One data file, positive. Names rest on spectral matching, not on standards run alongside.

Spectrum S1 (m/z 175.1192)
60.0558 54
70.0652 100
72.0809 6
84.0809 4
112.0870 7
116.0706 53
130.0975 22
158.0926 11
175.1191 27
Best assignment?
Putatively Arginine (C6H14N4O2, [M+H]+): N=C(N)NCCCC(N)C(=O)O. (Organic acids and derivatives / Carboxylic acids and derivatives). Retention time: 19.9 min.
Assigned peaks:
70.0652 = C4H8N+
72.0809 = C4H10N+
112.0870 = C5H10N3+
116.0706 = C5H10NO2+ from *CCCC(N)C(=O)O
130.0975 = C5H12N3O+
158.0926 = C6H12N3O2+
175.1191 = C6H15N4O2+ precursor

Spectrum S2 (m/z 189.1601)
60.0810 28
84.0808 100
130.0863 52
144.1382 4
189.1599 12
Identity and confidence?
Neutral formula C9H20N2O2 ([M+H]+); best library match Nepsilon,nepsilon,nepsilon-trimethyllysine, SMILES C(CCC[N+](C)(C)C)C(N)C(=O)[O-]. (Carboxylic acids and derivatives). Retention time: 21.2 min.
Assigned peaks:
60.0810 = C3H10N+ protonated trimethylamine
84.0808 = C5H10N+
130.0863 = C6H12NO2+
144.1382 = C8H18NO+
189.1599 = C9H21N2O2+ precursor

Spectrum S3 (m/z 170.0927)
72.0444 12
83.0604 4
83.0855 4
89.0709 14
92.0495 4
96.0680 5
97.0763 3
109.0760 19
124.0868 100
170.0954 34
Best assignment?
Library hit: 1-Methyl-L-histidine; C7H11N3O2; [M+H]+; Cn1cnc(CC(N)C(=O)O)c1. Ambiguous: 3-methylhistidine (Cn1cncc1CC(N)C(=O)O) fits too. Belongs to Carboxylic acids and derivatives. Retention time: 18.8 min.
Assigned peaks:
72.0444 = C3H6NO+
83.0604 = C4H7N2+
89.0709 = C3H9N2O+
97.0763 = C5H9N2+
109.0760 = C6H9N2+
124.0868 = C6H10N3+

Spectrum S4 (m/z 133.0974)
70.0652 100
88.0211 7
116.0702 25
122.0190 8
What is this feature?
The ion is C5H13N2O2+. Likely class: Carboxylic acids and derivatives. Estimated probability 1.00. Retention time: 19.8 min.
Assigned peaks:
70.0652 = C4H8N+
116.0702 = C5H10NO2+
Ranked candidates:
Ornithine, NCCCC(N)C(=O)O as [M+H]+: 0.13
Proline, O=C(O)C1CCCN1 as [M+NH4]+: 0.05
2-(1-aminoethylamino)propanoic acid, CC(N)NC(C)C(=O)O as [M+H]+: 0.04
something else: 0.78

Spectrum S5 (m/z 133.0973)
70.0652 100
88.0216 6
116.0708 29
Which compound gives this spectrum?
Likely formula C5H12N2O2 ([M+H]+, ion C5H13N2O2+). Likely class: Carboxylic acids and derivatives. Estimated probability 0.95. Retention time: 20.7 min.
Assigned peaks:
70.0652 = C4H8N+
116.0708 = C5H10NO2+
Ranked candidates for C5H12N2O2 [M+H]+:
Ornithine, NCCCC(N)C(=O)O: 0.13
something else: 0.87

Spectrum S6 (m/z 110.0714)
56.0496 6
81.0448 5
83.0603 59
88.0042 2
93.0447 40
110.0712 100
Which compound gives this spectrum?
Likely formula C5H7N3 ([M+H]+, ion C5H8N3+). Estimated probability 0.91. Retention time: 18.5 min.
Assigned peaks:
56.0496 = C3H6N+
81.0448 = C4H5N2+
83.0603 = C4H7N2+
93.0447 = C5H5N2+
110.0712 = C5H8N3+ precursor
Ranked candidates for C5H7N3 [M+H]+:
2-(1H-imidazol-5-yl)ethenamine, NC=Cc1cnc[nH]1: 0.07
3,4-diaminopyridine, N=c1cc[nH]cc1N: 0.04
something else: 0.89

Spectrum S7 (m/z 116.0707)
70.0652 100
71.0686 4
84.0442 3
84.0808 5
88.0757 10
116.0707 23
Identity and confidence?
The ion is C5H10NO2+. Likely class: Carboxylic acids and derivatives. Possibly formed in the source. Estimated probability 1.00. Retention time: 19.8 min.
Assigned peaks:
70.0652 = C4H8N+
88.0757 = C4H10NO+
116.0707 = C5H10NO2+ precursor

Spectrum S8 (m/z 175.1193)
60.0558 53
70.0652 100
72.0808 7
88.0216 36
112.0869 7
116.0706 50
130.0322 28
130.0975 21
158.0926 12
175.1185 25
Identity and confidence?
Tentative: Arginine (C6H14N4O2, [M+H]+), N=C(N)NCCCC(N)C(=O)O, or a close isomer. Belongs to Organic acids and derivatives / Carboxylic acids and derivatives. Retention time: 19.4 min.
Assigned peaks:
70.0652 = C4H8N+
72.0808 = C4H10N+
112.0869 = C5H10N3+
116.0706 = C5H10NO2+
130.0975 = C5H12N3O+
158.0926 = C6H12N3O2+
175.1185 = C6H15N4O2+ precursor

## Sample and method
Species: Mus musculus
Preparation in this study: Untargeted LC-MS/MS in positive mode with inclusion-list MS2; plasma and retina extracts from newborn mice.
Method: positive mode LC-MS/MS
Study: MetaboLights MTBLS856 - GNPS Serine and 1-carbon metabolism are required for HIF-mediated protection against retinopathy of prematurity.
